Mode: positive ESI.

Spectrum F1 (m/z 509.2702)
56.0496=0.06 C3H6N+,70.0651=0.70 C4H8N+,72.0807=0.04 C4H10N+,74.0600=0.05 C3H8NO+,83.0602=0.08 C4H7N2+,
84.0442=0.11 C4H6NO+,84.0807=0.15 C5H10N+,86.0962=0.45 C5H12N+,102.0547=0.05 C4H8NO2+,109.0760=0.13 C6H9N2+,
110.0712=0.07 C5H8N3+,120.0810=0.18 C8H10N+,124.0868=0.77 C6H10N3+,129.1024=0.08 C6H13N2O+,130.0860=0.09 C6H12NO2+,
132.1019=0.17 C6H14NO2+,133.1049=0.04,147.1133=0.08 C6H15N2O2+,154.0928=0.04,170.0922=0.74 C7H12N3O2+,
175.1203=0.04,183.1492=0.13 C10H19N2O+,235.1186=0.05 C11H15N4O2+,263.1139=0.06 C12H15N4O3+,281.1243=0.18 C12H17N4O4+,
299.1351=0.12 C12H19N4O5+,491.2597=0.07 C23H35N6O6+ loss of H2O,509.2716=1.00 C23H37N6O7+ precursor
Annotation: Ion C23H37N6O7+, likely [M+H]+ of C23H36N6O7; structure open. (p = 0.91). Eluted at 1.1 min.
Possible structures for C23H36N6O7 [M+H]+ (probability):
- CCC(C)C(NC(=O)C1CCCN1)C(=O)NC(CCC(=O)O)C(=O)NC(Cc1cn(C)cn1)C(=O)O (in silico) 0.16
- CC(C)CC(NC(=O)C1CCCN1)C(=O)NC(CCC(=O)O)C(=O)NC(Cc1cn(C)cn1)C(=O)O (in silico) 0.05
- not listed 0.79

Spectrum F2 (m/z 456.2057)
61.0285=0.16 C2H5O2+,69.0334=0.08 C4H5O+,70.0650=0.13 C4H8N+,73.0284=0.09 C3H5O2+,81.0334=0.05 C5H5O+,
85.0283=0.18 C4H5O2+,86.0963=0.61 C5H12N+,87.0314=0.04,88.0392=0.19 C3H6NO2+,91.0390=0.09 C3H7O3+,
97.0283=0.17 C5H5O2+,98.0964=0.06 C6H12N+,110.0712=0.23,112.0391=0.06 C5H6NO2+,127.0389=0.08 C6H7O3+,
132.1018=0.32 C6H14NO2+,143.0576=0.05,144.1019=0.09 C7H14NO2+,164.1069=0.08 C10H14NO+,210.1122=0.20 C11H16NO3+,
212.1281=0.11 C11H18NO3+,230.1382=0.33 C11H20NO4+,248.1483=0.05 C11H22NO5+,258.1330=0.36 C12H20NO5+,276.1436=1.00 C12H22NO6+,
392.1906=0.04 C17H30NO9+ loss of CH2O2 + H2O,438.1961=0.46 C18H32NO11+ loss of H2O,456.2026=0.05 C18H34NO12+ precursor
Annotation: Ion C18H34NO12+, likely [M+H]+ of C18H33NO12; structure open. (p = 0.97). Eluted at 1.1 min.

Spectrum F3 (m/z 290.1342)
60.0445=1.00 C2H6NO+,70.0287=0.06 C3H4NO+,72.0807=0.40 C4H10N+,74.0599=0.10 C3H8NO+,86.0599=0.24 C4H8NO+,
86.0963=0.14 C5H12N+,90.0549=0.10 C3H8NO2+,114.0549=0.13 C5H8NO2+,118.0861=0.10 C5H12NO2+,127.0501=0.04 C5H7N2O2+,
129.1020=0.04 C6H13N2O+,131.0814=0.05 C5H11N2O2+,141.0656=0.06 C6H9N2O2+,145.0606=0.05 C5H9N2O3+,157.1334=0.07 C8H17N2O+,
159.0761=0.09 C6H11N2O3+,173.0558=0.05 C6H9N2O4+,173.1283=0.06 C8H17N2O2+,177.0868=0.52 C6H13N2O4+,187.0711=0.07 C7H11N2O4+,
191.1024=0.06 C7H15N2O4+ loss of C4H5NO2,201.0867=0.10 C8H13N2O4+ loss of C3H7NO2,201.1235=0.08 C9H17N2O3+ loss of C2H3NO3,226.1182=0.14 C10H16N3O3+ loss of CH2O2 + H2O,230.1135=0.07 C9H16N3O4+ loss of C2H4O2,
272.1234=0.24 C11H18N3O5+ loss of H2O
Annotation: Ion C11H20N3O6+, likely [M+H]+ of C11H19N3O6; structure open. (p = 0.99). Eluted at 1.1 min.
Possible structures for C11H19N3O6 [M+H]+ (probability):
- CC(=O)NC(C)C(=O)NC(CO)C(=O)NC(C)C(=O)O (in silico) 0.22
- not listed 0.78

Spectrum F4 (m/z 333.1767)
58.0653=0.16 C3H8N+,60.0446=0.11 C2H6NO+,72.0807=1.00 C4H10N+,74.0600=0.61 C3H8NO+,83.0602=0.14 C4H7N2+,
84.0443=0.35 C4H6NO+,84.0808=0.23 C5H10N+,86.0601=0.16 C4H8NO+,86.0962=0.44 C5H12N+,87.0552=0.34 C3H7N2O+,
118.0858=0.24 C5H12NO2+,126.0550=0.16 C6H8NO2+,129.0656=0.31 C5H9N2O2+,143.0813=0.21 C6H11N2O2+,155.1176=0.12 C8H15N2O+,
170.0923=0.11 C7H12N3O2+,171.0761=0.27 C7H11N2O3+,173.1284=0.11 C8H17N2O2+,183.1125=0.17 C9H15N2O2+,188.1028=0.47 C7H14N3O3+,
200.1389=0.24 C9H18N3O2+,201.1235=0.17 C9H17N2O3+,216.0978=0.65 C8H14N3O4+,219.1342=0.16 C9H19N2O4+,229.1185=0.11 C10H17N2O4+,
270.1445=0.16 C12H20N3O4+ loss of CH5NO2,315.1657=0.50 C13H23N4O5+ loss of H2O,316.1507=0.21 C13H22N3O6+ loss of NH3
Annotation: Ion C13H25N4O6+, likely [M+H]+ of C13H24N4O6; structure open. (p = 0.98). Eluted at 1.1 min.

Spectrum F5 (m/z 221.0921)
70.0651=0.06 C4H8N+,130.0650=0.74 C9H8N+ loss of C2H5NO3,132.0443=0.44 C8H6NO+ loss of C3H7NO2,157.0759=0.41 C10H9N2+ loss of CH2O2 + H2O,158.0599=0.77 C10H8NO+ loss of CH5NO2,
175.0864=1.00 C10H11N2O+ loss of CH2O2,203.0814=0.27 C11H11N2O2+ loss of H2O,204.0656=0.06 C11H10NO3+ loss of NH3,221.0917=0.28 C11H13N2O3+ precursor
Annotation: Ion C11H13N2O3+, likely [M+H]+ of C11H12N2O3; structure open. (p = 0.95). Eluted at 1.1 min.
Possible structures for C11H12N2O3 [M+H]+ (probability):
- Oxindolylalanine, NC(CC1C(=O)Nc2ccccc21)C(=O)O 0.58
- O=C(O)C1CC2c3ccccc3NOC2N1 0.04
- 2-(3-amino-2-oxo-3,4-dihydro-1H-quinolin-4-yl)acetic acid, NC1C(=O)Nc2ccccc2C1CC(=O)O 0.04
- O=C(O)C1CC2(O)c3ccccc3NC2N1 0.03
- not listed 0.31

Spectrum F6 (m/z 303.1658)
70.0651=0.17 C4H8N+,72.0807=0.20 C4H10N+,83.0602=0.16 C4H7N2+,84.0442=0.06 C4H6NO+,86.0963=0.13 C5H12N+,
87.0551=0.05 C3H7N2O+,93.0446=0.07 C5H5N2+,110.0712=1.00 C5H8N3+,118.0861=0.08 C5H12NO2+,124.0393=0.04 C6H6NO2+,
127.0389=0.11 C6H7O3+,133.0607=0.12 C4H9N2O3+,141.0656=0.05 C6H9N2O2+,142.0861=0.08 C7H12NO2+,143.1177=0.09 C7H15N2O+,
156.0765=0.05 C6H10N3O2+,158.0922=0.07 C6H12N3O2+,170.0809=0.04 C8H12NO3+,186.0871=0.07 C7H12N3O3+,257.1400=0.04,
285.1336=0.05,285.1559=0.05 C12H21N4O4+ loss of H2O
Annotation: Ion C12H23N4O5+, likely [M+H]+ of C12H22N4O5; structure open. (p = 0.97). Eluted at 1.1 min.

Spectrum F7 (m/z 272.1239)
60.0445=0.13 C2H6NO+,68.0494=0.38 C4H6N+,70.0287=0.11 C3H4NO+,70.0651=0.94 C4H8N+,72.0808=0.18 C4H10N+,
84.0443=0.10 C4H6NO+,84.0807=0.25 C5H10N+,85.0759=0.35 C4H9N2+,86.0599=0.32 C4H8NO+,86.0963=0.12 C5H12N+,
98.0601=0.09 C5H8NO+,102.0547=0.09 C4H8NO2+,110.0600=0.14 C6H8NO+,112.0757=0.11 C6H10NO+,113.0709=0.36 C5H9N2O+,
114.0550=0.12 C5H8NO2+,116.0706=0.13 C5H10NO2+,127.0864=0.11 C6H11N2O+,141.0657=0.68 C6H9N2O2+,155.0813=0.14 C7H11N2O2+,
173.0919=0.21 C7H13N2O3+ loss of C4H5NO2,183.0754=0.18 C8H11N2O3+ loss of C3H7NO2,187.0711=0.64 C7H11N2O4+ loss of C4H7NO,201.0865=0.23 C8H13N2O4+ loss of C3H5NO,226.1184=0.96 C10H16N3O3+ loss of CH2O2,
230.1131=0.66 C9H16N3O4+ loss of C2H2O,254.1138=0.16 C11H16N3O4+ loss of H2O,272.1239=1.00 C11H18N3O5+ precursor
Annotation: Ion formula C11H18N3O5+; adduct and structure open. (p = 0.98). Eluted at 1.1 min.

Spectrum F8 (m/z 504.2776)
60.0557=0.13,70.0651=0.54 C4H8N+,72.0808=0.11 C4H10N+,74.0600=0.15 C3H8NO+,84.0443=0.05 C4H6NO+,
84.0807=0.15 C5H10N+,85.0281=0.04 C4H5O2+,86.0963=0.78 C5H12N+,110.0714=0.05,112.0868=0.10 C5H10N3+,
115.0870=0.09 C5H11N2O+,116.0706=0.18 C5H10NO2+,129.0659=0.07 C5H9N2O2+,129.1021=0.06 C6H13N2O+,130.0867=0.04 C6H12NO2+,
130.0975=0.07 C5H12N3O+,145.0970=0.04 C6H13N2O2+,156.1127=0.16 C7H14N3O+,158.0921=0.17 C6H12N3O2+,171.0760=0.07 C7H11N2O3+,
175.1189=0.44 C6H15N4O2+,189.0865=0.05,201.1235=0.08 C9H17N2O3+,217.0814=0.06 C14H11F2+,271.1766=0.08 C12H23N4O3+,
288.2024=0.91 C12H26N5O3+,504.2755=1.00 C26H36F2N5O3+ precursor
Annotation: Level 4: C26H36F2N5O3+. Eluted at 1.1 min.

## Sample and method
Species: Mus musculus
MS platform: Q Exactive
Extract: 70% methanol
Material: cecum
Study: BAAT knockout mouse metabolome
Tags: Mouse, bile acid, BAAT
Repository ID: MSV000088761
